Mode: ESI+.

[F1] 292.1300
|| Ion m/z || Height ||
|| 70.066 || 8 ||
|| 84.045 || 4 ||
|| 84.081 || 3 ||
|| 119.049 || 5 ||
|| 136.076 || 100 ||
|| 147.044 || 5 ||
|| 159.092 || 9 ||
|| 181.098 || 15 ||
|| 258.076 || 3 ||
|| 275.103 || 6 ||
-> The ion is C14H18N3O4+. Class: Carboxylic acids and derivatives. Elutes at 0.6 min.
Assigned peaks: m/z 70.066 C4H8N+ | m/z 84.045 C4H6NO+ | m/z 119.049 C8H7O+ | m/z 136.076 C8H10NO+ | m/z 147.044 C9H7O2+ | m/z 159.092 C10H11N2+ | m/z 181.098 C9H13N2O2+ | m/z 275.103 C14H15N2O4+ loss of NH3
Possible structures (probability): NC(Cc1ccc(O)cc1)C(=O)NC1CCC(=O)NC1=O as [M+H]+, p=0.15 | tyrosylglutamine, NC(=O)CCC(NC(=O)C(N)Cc1ccc(O)cc1)C(=O)O as [M+H-H2O]+, p=0.13 | other, p=0.72

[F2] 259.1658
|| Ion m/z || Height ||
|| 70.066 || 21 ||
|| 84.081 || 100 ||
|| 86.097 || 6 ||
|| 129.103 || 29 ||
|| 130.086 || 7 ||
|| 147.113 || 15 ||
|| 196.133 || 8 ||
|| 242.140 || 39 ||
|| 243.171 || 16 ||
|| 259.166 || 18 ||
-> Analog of C4:0 N-Acyl Lysine (CCCC(=O)NCCCCC(N)C(=O)O); mass difference +42.0106, +C2H2O. That gives C12H22N2O4 ([M+H]+). The formula is firmer than the structure. Elutes at 1.3 min.
Assigned peaks: m/z 84.081 C5H10N+ | m/z 129.103 C6H13N2O+ | m/z 130.086 C6H12NO2+ | m/z 147.113 C6H15N2O2+ | m/z 196.133 C11H18NO2+ loss of CH5NO2 | m/z 242.140 C12H20NO4+ loss of NH3 | m/z 259.166 C12H23N2O4+ precursor

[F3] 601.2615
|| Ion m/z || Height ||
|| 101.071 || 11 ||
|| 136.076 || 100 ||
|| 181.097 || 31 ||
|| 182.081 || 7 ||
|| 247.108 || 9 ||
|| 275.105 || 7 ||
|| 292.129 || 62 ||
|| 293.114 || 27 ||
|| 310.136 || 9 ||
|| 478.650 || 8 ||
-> Likely formula C28H36N6O9 ([M+H]+, ion C28H37N6O9+). Class: Polypeptides. Elutes at 1.3 min.
Assigned peaks: m/z 101.071 C4H9N2O+ | m/z 136.076 C8H10NO+ | m/z 181.097 C9H13N2O2+ | m/z 182.081 C9H12NO3+ | m/z 247.108 C13H15N2O3+ | m/z 275.105 C15H11N6+ | m/z 292.129 C14H18N3O4+ | m/z 293.114 C14H17N2O5+ | m/z 310.136 C9H20N5O7+
Possible structures for C28H36N6O9 [M+H]+ (probability): NC(=O)CCC(NC(=O)C(N)Cc1ccc(O)cc1)C(=O)NC(CCC(N)=O)C(=O)NC(Cc1ccc(O)cc1)C(=O)O (in silico), p=0.22 | other, p=0.78

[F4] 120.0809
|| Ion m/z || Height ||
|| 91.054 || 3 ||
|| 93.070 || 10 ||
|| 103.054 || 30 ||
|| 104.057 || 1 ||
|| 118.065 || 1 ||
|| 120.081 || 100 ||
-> The ion is C8H10N+. Possibly formed in the source. Elutes at 0.5 min.
Assigned peaks: m/z 91.054 C7H7+ loss of CH3N | m/z 93.070 C7H9+ loss of HCN | m/z 103.054 C8H7+ loss of NH3 | m/z 120.081 C8H10N+ precursor

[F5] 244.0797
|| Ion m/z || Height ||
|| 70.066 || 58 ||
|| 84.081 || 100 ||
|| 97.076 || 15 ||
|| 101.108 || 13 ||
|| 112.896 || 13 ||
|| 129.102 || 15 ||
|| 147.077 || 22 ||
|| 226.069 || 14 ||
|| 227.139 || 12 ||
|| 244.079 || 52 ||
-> Likely formula C8H15NO6 ([M+Na]+, ion C8H15NNaO6+). Elutes at 0.3 min.
Assigned peaks: m/z 70.066 C4H8N+ | m/z 84.081 C5H10N+ | m/z 226.069 C8H13NNaO5+ loss of H2O | m/z 244.079 C8H15NNaO6+ precursor

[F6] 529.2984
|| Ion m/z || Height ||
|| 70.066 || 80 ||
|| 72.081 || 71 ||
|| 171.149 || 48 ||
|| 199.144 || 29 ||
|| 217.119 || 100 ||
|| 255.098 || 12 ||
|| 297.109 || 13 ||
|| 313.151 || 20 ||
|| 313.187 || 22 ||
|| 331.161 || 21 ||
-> Likely formula C23H40N6O8 ([M+H]+, ion C23H41N6O8+). Class: Polypeptides. Elutes at 0.8 min.
Assigned peaks: m/z 70.066 C4H8N+ | m/z 72.081 C4H10N+ | m/z 171.149 C9H19N2O+ | m/z 199.144 C10H19N2O2+ | m/z 217.119 C9H17N2O4+ | m/z 255.098 C11H15N2O5+ | m/z 297.109 C13H17N2O6+ | m/z 313.151 C13H21N4O5+ | m/z 331.161 C13H23N4O6+
Possible structures for C23H40N6O8 [M+H]+ (probability): CC(C)C(N)C(=O)NC(C(=O)NC(CC(N)=O)C(=O)N1CCCC1C(=O)NC(C(=O)O)C(C)O)C(C)C (in silico), p=0.17 | other, p=0.83

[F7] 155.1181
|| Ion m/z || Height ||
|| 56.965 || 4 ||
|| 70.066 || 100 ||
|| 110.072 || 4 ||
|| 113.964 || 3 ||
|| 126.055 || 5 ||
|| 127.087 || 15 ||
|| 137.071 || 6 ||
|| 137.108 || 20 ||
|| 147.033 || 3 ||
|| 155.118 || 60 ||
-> The ion is C8H15N2O+. Elutes at 0.5 min.
Assigned peaks: m/z 70.066 C4H8N+ loss of C4H7NO | m/z 127.087 C6H11N2O+ loss of C2H4 | m/z 137.108 C8H13N2+ loss of H2O | m/z 155.118 C8H15N2O+ precursor

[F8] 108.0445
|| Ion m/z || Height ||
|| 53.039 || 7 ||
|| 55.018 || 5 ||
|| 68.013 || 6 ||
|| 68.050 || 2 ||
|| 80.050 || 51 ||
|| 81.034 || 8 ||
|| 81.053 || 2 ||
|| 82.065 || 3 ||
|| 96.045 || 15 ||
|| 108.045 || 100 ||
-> The ion is C6H6NO+. Elutes at 0.3 min.
Assigned peaks: m/z 53.039 C4H5+ loss of C2HNO | m/z 55.018 C3H3O+ loss of C3H3N | m/z 68.013 C3H2NO+ loss of C3H4 | m/z 80.050 C5H6N+ loss of CO | m/z 81.034 C5H5O+ loss of HCN | m/z 108.045 C6H6NO+ precursor

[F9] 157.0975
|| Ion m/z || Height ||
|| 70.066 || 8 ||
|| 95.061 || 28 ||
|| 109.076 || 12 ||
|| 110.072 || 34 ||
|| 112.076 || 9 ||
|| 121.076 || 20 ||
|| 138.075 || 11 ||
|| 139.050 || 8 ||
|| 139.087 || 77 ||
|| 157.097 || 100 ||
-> Likely formula C7H12N2O2 ([M+H]+, ion C7H13N2O2+). Elutes at 0.3 min.
Assigned peaks: m/z 70.066 C4H8N+ loss of C3H5NO2 | m/z 95.061 C5H7N2+ loss of C2H6O2 | m/z 109.076 C6H9N2+ loss of CH4O2 | m/z 112.076 C6H10NO+ loss of CH3NO | m/z 121.076 C7H9N2+ loss of 2 H2O | m/z 139.087 C7H11N2O+ loss of H2O | m/z 157.097 C7H13N2O2+ precursor

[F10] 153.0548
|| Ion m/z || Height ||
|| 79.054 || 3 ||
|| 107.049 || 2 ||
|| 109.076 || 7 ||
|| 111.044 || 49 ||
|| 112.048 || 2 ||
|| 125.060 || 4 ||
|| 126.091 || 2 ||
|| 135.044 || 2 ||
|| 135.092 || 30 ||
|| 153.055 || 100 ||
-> The ion is C8H9O3+. Elutes at 1.2 min.
Assigned peaks: m/z 79.054 C6H7+ loss of C2H2O3 | m/z 111.044 C6H7O2+ loss of C2H2O | m/z 125.060 C7H9O2+ loss of CO | m/z 153.055 C8H9O3+ precursor

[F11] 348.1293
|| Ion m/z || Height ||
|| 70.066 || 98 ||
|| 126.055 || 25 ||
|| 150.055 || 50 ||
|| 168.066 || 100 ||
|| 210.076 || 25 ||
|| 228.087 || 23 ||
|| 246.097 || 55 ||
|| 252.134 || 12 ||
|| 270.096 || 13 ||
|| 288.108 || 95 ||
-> The ion is C14H22NO9+. Elutes at 1.2 min.
Assigned peaks: m/z 70.066 C4H8N+ | m/z 126.055 C6H8NO2+ | m/z 150.055 C8H8NO2+ | m/z 168.066 C8H10NO3+ | m/z 210.076 C10H12NO4+ | m/z 228.087 C10H14NO5+ | m/z 246.097 C10H16NO6+ | m/z 288.108 C12H18NO7+ loss of C2H4O2

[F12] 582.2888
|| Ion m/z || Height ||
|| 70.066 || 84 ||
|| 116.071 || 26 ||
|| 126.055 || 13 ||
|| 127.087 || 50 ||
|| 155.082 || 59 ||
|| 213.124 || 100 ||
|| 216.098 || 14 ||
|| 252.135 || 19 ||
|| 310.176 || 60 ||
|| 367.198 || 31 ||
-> Likely formula C25H39N7O9 ([M+H]+, ion C25H40N7O9+). Class: Polypeptides. Elutes at 0.5 min.
Assigned peaks: m/z 70.066 C4H8N+ | m/z 116.071 C5H10NO2+ | m/z 126.055 C6H8NO2+ | m/z 127.087 C6H11N2O+ | m/z 155.082 C7H11N2O2+ | m/z 213.124 C10H17N2O3+ | m/z 216.098 C8H14N3O4+ | m/z 252.135 C12H18N3O3+ | m/z 310.176 C15H24N3O4+
Possible structures for C25H39N7O9 [M+H]+ (probability): NC(=O)CCC(NC(=O)C(N)CO)C(=O)NCC(=O)N1CCCC1C(=O)N1CCCC1C(=O)N1CCCC1C(=O)O (in silico), p=0.21 | other, p=0.79

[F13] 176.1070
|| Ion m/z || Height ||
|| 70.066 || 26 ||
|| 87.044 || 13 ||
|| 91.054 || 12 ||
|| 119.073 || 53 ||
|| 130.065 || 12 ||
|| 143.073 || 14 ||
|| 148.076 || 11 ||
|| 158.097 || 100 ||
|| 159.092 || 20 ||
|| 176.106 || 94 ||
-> The ion is C11H14NO+. Elutes at 0.7 min.
Assigned peaks: m/z 70.066 C4H8N+ | m/z 91.054 C7H7+ loss of C4H7NO | m/z 119.073 C8H9N+• | m/z 130.065 C9H8N+ loss of C2H6O | m/z 143.073 C10H9N+• | m/z 148.076 C9H10NO+ loss of C2H4 | m/z 158.097 C11H12N+ loss of H2O | m/z 176.106 C11H14NO+ precursor

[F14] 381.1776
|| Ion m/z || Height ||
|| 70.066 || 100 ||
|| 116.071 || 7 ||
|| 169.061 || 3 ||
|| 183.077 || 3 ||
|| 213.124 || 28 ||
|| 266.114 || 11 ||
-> Likely formula C17H24N4O6 ([M+H]+, ion C17H25N4O6+). Class: Polypeptides. Elutes at 1.1 min.
Assigned peaks: m/z 70.066 C4H8N+ | m/z 116.071 C5H10NO2+ | m/z 213.124 C10H17N2O3+ | m/z 266.114 C12H16N3O4+
Possible structures for C17H24N4O6 [M+H]+ (probability): O=C1CCC(C(=O)NCC(=O)N2CCCC2C(=O)N2CCCC2C(=O)O)N1 (in silico), p=0.20 | other, p=0.80

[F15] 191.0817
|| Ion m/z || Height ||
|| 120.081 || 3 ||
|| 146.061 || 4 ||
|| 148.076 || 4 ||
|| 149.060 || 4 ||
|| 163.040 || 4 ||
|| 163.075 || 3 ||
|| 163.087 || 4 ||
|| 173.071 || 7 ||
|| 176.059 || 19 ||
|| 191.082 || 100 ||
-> Likely formula C10H10N2O2 ([M+H]+, ion C10H11N2O2+). Elutes at 0.7 min.
Assigned peaks: m/z 120.081 C8H10N+ loss of C2HNO2 | m/z 146.061 C9H8NO+ loss of CH3NO | m/z 148.076 C9H10NO+ loss of HNCO | m/z 149.060 C9H9O2+ loss of CH2N2 | m/z 163.087 C9H11N2O+ loss of CO | m/z 173.071 C10H9N2O+ loss of H2O | m/z 176.059 C9H8N2O2+• | m/z 191.082 C10H11N2O2+ precursor
Possible structures for C10H10N2O2 [M+H]+ (probability): 2,5-bis(aziridin-1-yl)-1,4-benzoquinone, O=C1C=C(N2CC2)C(=O)C=C1N1CC1, p=0.17 | 5,8-diaminonaphthalene-1,4-diol, Nc1ccc(N)c2c(O)ccc(O)c12, p=0.06 | 1,4-diethylpyrrolo[3,4-c]pyrrole-3,6-dione, CCc1nc(=O)c2c(CC)nc(=O)c1=2, p=0.04 | 6,7-diamino-4-methylchromen-2-one, Cc1cc(=O)oc2cc(N)c(N)cc12, p=0.03 | other, p=0.70

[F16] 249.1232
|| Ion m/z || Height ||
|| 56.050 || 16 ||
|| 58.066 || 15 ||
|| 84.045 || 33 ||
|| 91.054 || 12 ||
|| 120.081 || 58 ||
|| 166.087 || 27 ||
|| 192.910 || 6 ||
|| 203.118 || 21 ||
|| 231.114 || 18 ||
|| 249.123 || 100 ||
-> The ion is C13H17N2O3+. Class: Carboxylic acids and derivatives. Elutes at 1.0 min.
Assigned peaks: m/z 56.050 C3H6N+ | m/z 58.066 C3H8N+ | m/z 84.045 C4H6NO+ | m/z 91.054 C7H7+ | m/z 120.081 C8H10N+ | m/z 166.087 C9H12NO2+ loss of C4H5NO | m/z 203.118 C12H15N2O+ loss of CH2O2 | m/z 231.114 C13H15N2O2+ loss of H2O | m/z 249.123 C13H17N2O3+ precursor
Possible structures (probability): H-Thr-Phe-OH, CC(O)C(N)C(=O)NC(Cc1ccccc1)C(=O)O as [M+H-H2O]+, p=0.30 | CC=C(N)C(=O)NC(Cc1ccccc1)C(=O)O as [M+H]+ (in silico), p=0.05 | NC1(C(=O)NC(Cc2ccccc2)C(=O)O)CC1 as [M+H]+, p=0.03 | other, p=0.62

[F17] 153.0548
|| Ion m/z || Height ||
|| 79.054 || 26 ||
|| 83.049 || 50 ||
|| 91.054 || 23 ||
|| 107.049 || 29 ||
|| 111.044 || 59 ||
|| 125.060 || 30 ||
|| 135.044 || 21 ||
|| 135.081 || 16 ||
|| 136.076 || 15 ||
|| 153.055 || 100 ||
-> The ion is C8H9O3+. Elutes at 0.7 min.
Assigned peaks: m/z 79.054 C6H7+ loss of C2H2O3 | m/z 83.049 C5H7O+ loss of C3H2O2 | m/z 91.054 C7H7+ loss of CH2O3 | m/z 107.049 C7H7O+ loss of CH2O2 | m/z 111.044 C6H7O2+ loss of C2H2O | m/z 125.060 C7H9O2+ loss of CO | m/z 135.044 C8H7O2+ loss of H2O | m/z 153.055 C8H9O3+ precursor

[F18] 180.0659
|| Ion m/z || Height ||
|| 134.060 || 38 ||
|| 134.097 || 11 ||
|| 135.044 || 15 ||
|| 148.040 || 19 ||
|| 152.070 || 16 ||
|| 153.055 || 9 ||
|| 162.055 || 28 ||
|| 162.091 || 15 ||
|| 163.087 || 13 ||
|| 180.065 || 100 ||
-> The ion is C9H10NO3+. Elutes at 0.7 min.
Assigned peaks: m/z 134.060 C8H8NO+ loss of CH2O2 | m/z 135.044 C8H7O2+ loss of CH3NO | m/z 148.040 C8H6NO2+ loss of CH4O | m/z 152.070 C8H10NO2+ loss of CO | m/z 153.055 C8H9O3+ loss of HCN | m/z 162.055 C9H8NO2+ loss of H2O | m/z 180.065 C9H10NO3+ precursor

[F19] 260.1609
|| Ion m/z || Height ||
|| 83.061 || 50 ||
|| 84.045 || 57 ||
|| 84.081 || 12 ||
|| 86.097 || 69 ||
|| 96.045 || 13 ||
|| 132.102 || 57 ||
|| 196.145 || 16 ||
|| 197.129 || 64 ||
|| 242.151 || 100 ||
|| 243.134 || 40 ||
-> Likely formula C11H21N3O4 ([M+H]+, ion C11H22N3O4+). Class: Carboxylic acids and derivatives. Elutes at 0.6 min.
Assigned peaks: m/z 83.061 C4H7N2+ | m/z 84.045 C4H6NO+ | m/z 84.081 C5H10N+ | m/z 86.097 C5H12N+ | m/z 96.045 C5H6NO+ | m/z 132.102 C6H14NO2+ | m/z 196.145 C10H18N3O+ loss of CH2O2 + H2O | m/z 197.129 C10H17N2O2+ loss of CH5NO2 | m/z 242.151 C11H20N3O3+ loss of H2O | m/z 243.134 C11H19N2O4+ loss of NH3
Possible structures for C11H21N3O4 [M+H]+ (probability): Gln-Ile, CCC(C)C(NC(=O)C(N)CCC(N)=O)C(=O)O, p=0.10 | Gln-Leu, CC(C)CC(NC(=O)C(N)CCC(N)=O)C(=O)O, p=0.06 | other, p=0.84

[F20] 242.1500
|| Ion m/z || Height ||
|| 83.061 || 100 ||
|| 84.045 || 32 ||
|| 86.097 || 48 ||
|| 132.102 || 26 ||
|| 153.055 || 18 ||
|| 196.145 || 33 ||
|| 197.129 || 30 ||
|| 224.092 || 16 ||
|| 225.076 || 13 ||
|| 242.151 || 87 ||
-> The ion is C11H20N3O3+. Class: Carboxylic acids and derivatives. Possibly an in-source product of F19. Elutes at 0.6 min.
Assigned peaks: m/z 83.061 C4H7N2+ | m/z 84.045 C4H6NO+ | m/z 86.097 C5H12N+ | m/z 132.102 C6H14NO2+ | m/z 153.055 C8H9O3+ loss of C3H11N3 | m/z 196.145 C10H18N3O+ loss of CH2O2 | m/z 197.129 C10H17N2O2+ loss of CH3NO | m/z 242.151 C11H20N3O3+ precursor

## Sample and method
Organism or sample type: Homo sapiens
Mass spectrometer: Q Exactive
Study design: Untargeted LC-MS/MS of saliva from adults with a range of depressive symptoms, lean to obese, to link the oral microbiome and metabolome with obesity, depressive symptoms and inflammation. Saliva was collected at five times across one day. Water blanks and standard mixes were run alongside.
Sample: extract: 80% methanol; time: waking; material: saliva
Project: SEED - Saliva Dataset
Repository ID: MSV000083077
